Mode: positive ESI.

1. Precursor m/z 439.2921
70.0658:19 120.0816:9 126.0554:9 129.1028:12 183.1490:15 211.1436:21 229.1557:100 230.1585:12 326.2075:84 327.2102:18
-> Likely formula C22H38N4O5 ([M+H]+, ion C22H39N4O5+). Likely class: Polypeptides. Retention 228 s.
Ranked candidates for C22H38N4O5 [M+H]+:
CC(C)CC(N)C(=O)N1CCCC1C(=O)N1CCCC1C(=O)NC(CC(C)C)C(=O)O, p=0.09
CCC(C)C(N)C(=O)N1CCCC1C(=O)N1CCCC1C(=O)NC(CC(C)C)C(=O)O (in silico), p=0.07
CCC(C)C(NC(=O)C1CCCN1C(=O)C1CCCN1C(=O)C(N)CC(C)C)C(=O)O (in silico), p=0.04
CCC(C)C(N)C(=O)N1CCCC1C(=O)N1CCCC1C(=O)NC(C(=O)O)C(C)CC (in silico), p=0.04
not listed, p=0.76
Peaks:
326.2075: C16H28N3O4+
229.1557: C11H21N2O3+
211.1436: C11H19N2O2+
183.1490: C10H19N2O+
129.1028: C6H13N2O+
126.0554: C6H8NO2+
120.0816: C8H10N+
70.0658: C4H8N+

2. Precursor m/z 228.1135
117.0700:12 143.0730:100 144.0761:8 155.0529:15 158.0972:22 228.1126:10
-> Likely formula C13H13N3O ([M+H]+, ion C13H14N3O+). Retention 250 s.
Ranked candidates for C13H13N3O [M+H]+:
CN1C(=CC=Cc2ccccc2)C(=O)N=C1N (in silico), p=0.11
not listed, p=0.89
Peaks:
228.1126: C13H14N3O+ (precursor)
158.0972: C11H12N+
143.0730: C10H9N+•
117.0700: C9H9+

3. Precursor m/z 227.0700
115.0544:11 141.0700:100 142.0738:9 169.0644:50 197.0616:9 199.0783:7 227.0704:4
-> The ion is C14H11O3+. Retention 392 s.
Ranked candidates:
O=C1C=CCC(C=Cc2ccc3c(c2)OCO3)O1 as [M+H-H2O]+, p=0.10
3-(1,3-benzodioxol-5-yl)benzaldehyde, O=Cc1cccc(-c2ccc3c(c2)OCO3)c1 as [M+H]+, p=0.06
6-phenyl-1,3-benzodioxole-5-carbaldehyde, O=Cc1cc2c(cc1-c1ccccc1)OCO2 as [M+H]+, p=0.05
4-(1,3-benzodioxol-5-yl)benzaldehyde, O=Cc1ccc(-c2ccc3c(c2)OCO3)cc1 as [M+H]+, p=0.04
7-(1,3-benzodioxol-5-yl)hepta-2,4,6-trienoic acid, O=C(O)C=CC=CC=Cc1ccc2c(c1)OCO2 as [M+H-H2O]+, p=0.04
not listed, p=0.71
Peaks:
227.0704: C14H11O3+ (precursor)
169.0644: C12H9O+
141.0700: C11H9+
115.0544: C9H7+

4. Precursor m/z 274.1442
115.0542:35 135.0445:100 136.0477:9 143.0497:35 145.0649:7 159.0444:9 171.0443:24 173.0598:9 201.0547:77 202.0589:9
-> C16H19NO3, seen as [M+H]+. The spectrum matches Piperlonguminine, C(NC(=O)C=CC=Cc1ccc2c(c1)OCO2)C(C)C (MSI level 2). Class: Organoheterocyclic compounds > Benzodioxoles. Retention 354 s.
Peaks:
201.0547: C12H9O3+ from *C(=O)C=CC=Cc1ccc2c(c1)OCO2
173.0598: C11H9O2+ from *C=CC=Cc1ccc2c(c1)OCO2
171.0443: C11H7O2+
159.0444: C10H7O2+
145.0649: C10H9O+
143.0497: C10H7O+
135.0445: C8H7O2+
115.0542: C9H7+

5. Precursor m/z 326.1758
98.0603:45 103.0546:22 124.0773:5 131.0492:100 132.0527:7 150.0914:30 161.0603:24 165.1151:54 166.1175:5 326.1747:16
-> The ion is C20H24NO3+. Likely class: Benzodioxoles. Retention 397 s.
Peaks:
326.1747: C20H24NO3+ (precursor)
165.1151: C10H15NO+•
161.0603: C10H9O2+
150.0914: C9H12NO+
131.0492: C9H7O+
103.0546: C8H7+
98.0603: C5H8NO+

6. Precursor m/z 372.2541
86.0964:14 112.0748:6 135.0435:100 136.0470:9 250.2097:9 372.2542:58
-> Likely formula C23H33NO3 ([M+H]+, ion C23H34NO3+). Retention 484 s.
Ranked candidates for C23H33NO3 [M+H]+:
11-(1,3-benzodioxol-5-yl)-1-piperidin-1-ylundec-10-en-1-one, O=C(CCCCCCCCC=Cc1ccc2c(c1)OCO2)N1CCCCC1 (in silico), p=0.22
not listed, p=0.78
Peaks:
372.2542: C23H34NO3+ (precursor)
135.0435: C8H7O2+
112.0748: C6H10NO+
86.0964: C5H12N+

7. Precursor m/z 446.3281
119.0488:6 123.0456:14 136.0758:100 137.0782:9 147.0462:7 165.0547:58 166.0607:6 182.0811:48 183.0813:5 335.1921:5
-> The ion is C27H44NO4+. Likely class: Carboxylic acids and derivatives. Retention 494 s.
Peaks:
183.0813: C13H11O+
182.0811: C9H12NO3+
165.0547: C9H9O3+
136.0758: C8H10NO+
119.0488: C8H7O+

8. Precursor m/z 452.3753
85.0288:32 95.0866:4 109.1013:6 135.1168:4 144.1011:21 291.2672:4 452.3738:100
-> The ion is C27H50NO4+. Likely class: Fatty Acyls. Retention 464 s.
Peaks:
452.3738: C27H50NO4+ (precursor)
135.1168: C10H15+
109.1013: C8H13+
95.0866: C7H11+
85.0288: C4H5O2+

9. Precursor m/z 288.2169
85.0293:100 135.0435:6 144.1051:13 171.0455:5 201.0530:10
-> The ion is C15H30NO4+. Likely class: Fatty Acyls. Retention 280 s.
Peaks:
135.0435: C8H7O2+
85.0293: C4H5O2+

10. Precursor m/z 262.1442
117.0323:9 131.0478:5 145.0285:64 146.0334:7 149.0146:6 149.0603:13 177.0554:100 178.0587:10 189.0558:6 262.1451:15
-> The ion is C15H20NO3+. Likely class: Cinnamic acids and derivatives. Retention 289 s.
Peaks:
262.1451: C15H20NO3+ (precursor)
189.0558: C11H9O3+
177.0554: C10H9O3+
149.0603: C9H9O2+
145.0285: C9H5O2+

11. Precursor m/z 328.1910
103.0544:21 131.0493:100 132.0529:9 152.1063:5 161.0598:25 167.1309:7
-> The ion is C20H26NO3+. Likely class: Benzodioxoles. Retention 409 s.
Peaks:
161.0598: C10H9O2+
152.1063: C9H14NO+
131.0493: C9H7O+
103.0544: C8H7+

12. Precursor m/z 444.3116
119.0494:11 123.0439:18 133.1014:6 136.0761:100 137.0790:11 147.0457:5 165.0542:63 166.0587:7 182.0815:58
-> [M+H]+ of FA 18:2 amide of tyrosine, C27H41NO4; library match, given at the level the spectrum supports. (N-acyl amide). Retention 470 s.
Peaks:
182.0815: C9H12NO3+
165.0542: C9H9O3+
136.0761: C8H10NO+
133.1014: C10H13+
123.0439: C7H7O2+
119.0494: C8H7O+

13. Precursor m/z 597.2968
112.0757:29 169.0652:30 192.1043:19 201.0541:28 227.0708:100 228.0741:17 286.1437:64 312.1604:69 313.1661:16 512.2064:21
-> Likely formula C36H40N2O6 ([M+H]+, ion C36H41N2O6+). Likely class: Benzodioxoles. Retention 441 s.
Ranked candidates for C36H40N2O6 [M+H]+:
O=C(C1C=CC(C=Cc2ccc3c(c2)OCO3)C(C=Cc2ccc3c(c2)OCO3)C1C(=O)N1CCCCC1)N1CCCCC1, p=0.07
Pipercyclobutanamide B, O=C(C=CC1C(C=CC=Cc2ccc3c(c2)OCO3)C(C(=O)N2CCCCC2)C1c1ccc2c(c1)OCO2)N1CCCCC1, p=0.05
O=C(C=CC1C(C=Cc2ccc3c(c2)OCO3)C(C=Cc2ccc3c(c2)OCO3)C1C(=O)N1CCCCC1)N1CCCCC1, p=0.04
O=C(C=CC1C(C=Cc2ccc3c(c2)OCO3)C(C=CC(=O)N2CCCCC2)C1c1ccc2c(c1)OCO2)N1CCCCC1 (in silico), p=0.04
not listed, p=0.80
Peaks:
512.2064: C31H30NO6+
312.1604: C19H22NO3+
286.1437: C17H20NO3+
227.0708: C14H11O3+
201.0541: C12H9O3+
169.0652: C12H9O+
112.0757: C6H10NO+

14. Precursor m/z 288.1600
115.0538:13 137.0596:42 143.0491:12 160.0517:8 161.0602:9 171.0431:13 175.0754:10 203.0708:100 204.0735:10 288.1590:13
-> The ion is C17H22NO3+. Likely class: Phenols. Retention 318 s.
Peaks:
288.1590: C17H22NO3+ (precursor)
203.0708: C12H11O3+
175.0754: C11H11O2+
161.0602: C10H9O2+
143.0491: C10H7O+
137.0596: C8H9O2+
115.0538: C9H7+

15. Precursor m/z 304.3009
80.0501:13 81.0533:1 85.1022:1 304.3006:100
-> [M]+ of C21H38N: Cetylpyridinium, CCCCCCCCCCCCCCCC[n+]1ccccc1, or an isomer much like it. Likely class: Pyridines and derivatives. Retention 464 s.
Ranked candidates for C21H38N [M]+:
Cetylpyridinium, CCCCCCCCCCCCCCCC[n+]1ccccc1, p=0.97
not listed, p=0.03
Peaks:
304.3006: C21H38N+ (precursor)
85.1022: C6H13+
80.0501: C5H6N+

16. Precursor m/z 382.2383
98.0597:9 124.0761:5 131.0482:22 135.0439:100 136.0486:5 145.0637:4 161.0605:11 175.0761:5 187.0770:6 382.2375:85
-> The ion is C24H32NO3+. Likely class: Benzodioxoles. Retention 477 s.
Peaks:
382.2375: C24H32NO3+ (precursor)
175.0761: C11H11O2+
161.0605: C10H9O2+
135.0439: C8H7O2+
124.0761: C7H10NO+
98.0597: C5H8NO+

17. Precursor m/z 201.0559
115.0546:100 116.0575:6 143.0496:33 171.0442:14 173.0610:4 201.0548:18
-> The ion is C12H9O3+. Likely class: Benzodioxoles. Retention 366 s.
Ranked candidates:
Piperic Acid, O=C(O)C=CC=Cc1ccc2c(c1)OCO2 as [M+H-H2O]+, p=0.30
4-(1,3-benzodioxol-5-ylmethylidene)cyclobut-2-en-1-one, O=C1C=CC1=Cc1ccc2c(c1)OCO2 as [M+H]+, p=0.03
not listed, p=0.67
Peaks:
201.0548: C12H9O3+ (precursor)
171.0442: C11H7O2+
143.0496: C10H7O+
115.0546: C9H7+

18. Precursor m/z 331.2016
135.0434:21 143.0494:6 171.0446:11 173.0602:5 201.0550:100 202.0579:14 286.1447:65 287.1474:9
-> Likely formula C19H26N2O3 ([M+H]+, ion C19H27N2O3+). Likely class: Benzodioxoles. Retention 366 s.
Peaks:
286.1447: C17H20NO3+
201.0550: C12H9O3+
173.0602: C11H9O2+
171.0446: C11H7O2+
143.0494: C10H7O+
135.0434: C8H7O2+

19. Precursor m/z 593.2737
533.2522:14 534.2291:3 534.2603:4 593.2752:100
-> The ion is C32H42NaO9+. Retention 529 s.
Peaks:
593.2752: C32H42NaO9+ (precursor)
533.2522: C30H38NaO7+

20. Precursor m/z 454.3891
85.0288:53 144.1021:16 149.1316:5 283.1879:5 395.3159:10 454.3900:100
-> CAR 20:1, C27H51NO4, [M+H]+; acylcarnitine by its class-specific fragments. Double-bond position and branching are not determined. Retention 490 s.
Peaks:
454.3900: C27H52NO4+ (precursor)
395.3159: C24H43O4+
144.1021: C7H14NO2+
85.0288: C4H5O2+

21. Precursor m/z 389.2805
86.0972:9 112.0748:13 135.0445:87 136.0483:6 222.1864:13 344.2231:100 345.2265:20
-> Likely formula C23H33NO3 ([M+NH4]+, ion C23H37N2O3+). Likely class: Benzodioxoles. Retention 443 s.
Ranked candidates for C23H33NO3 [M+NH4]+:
11-(1,3-benzodioxol-5-yl)-1-piperidin-1-ylundec-10-en-1-one, O=C(CCCCCCCCC=Cc1ccc2c(c1)OCO2)N1CCCCC1 (in silico), p=0.21
not listed, p=0.79
Peaks:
344.2231: C21H30NO3+
222.1864: C14H24NO+
135.0445: C8H7O2+
86.0972: C5H12N+

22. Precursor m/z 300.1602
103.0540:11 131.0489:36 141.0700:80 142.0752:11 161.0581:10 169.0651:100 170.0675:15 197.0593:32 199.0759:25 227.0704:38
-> The ion is C18H22NO3+. Likely class: Benzodioxoles. Retention 366 s.
Peaks:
227.0704: C14H11O3+
199.0759: C13H11O2+
197.0593: C13H9O2+
169.0651: C12H9O+
141.0700: C11H9+
131.0489: C9H7O+
103.0540: C8H7+

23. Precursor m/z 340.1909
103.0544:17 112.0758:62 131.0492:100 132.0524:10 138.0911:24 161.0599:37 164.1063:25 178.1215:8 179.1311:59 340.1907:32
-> The ion is C21H26NO3+. Likely class: Benzodioxoles. Retention 421 s.
Peaks:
340.1907: C21H26NO3+ (precursor)
179.1311: C11H17NO+•
164.1063: C10H14NO+
161.0599: C10H9O2+
138.0911: C8H12NO+
131.0492: C9H7O+
112.0758: C6H10NO+
103.0544: C8H7+

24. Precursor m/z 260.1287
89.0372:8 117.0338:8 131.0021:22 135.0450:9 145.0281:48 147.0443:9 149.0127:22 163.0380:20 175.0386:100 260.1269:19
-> The ion is C15H18NO3+. Retention 332 s.
Peaks:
260.1269: C15H18NO3+ (precursor)
175.0386: C10H7O3+
147.0443: C9H7O2+
145.0281: C9H5O2+
135.0450: C8H7O2+
117.0338: C8H5O+

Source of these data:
Source given for the study: food metagenome
MS platform: maXis
Run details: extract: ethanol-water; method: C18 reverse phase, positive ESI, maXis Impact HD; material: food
Title: GFOP - Food - Plate1-26;28
Keywords: Food, Global FoodOmics, GFOP, Beverage
Accession: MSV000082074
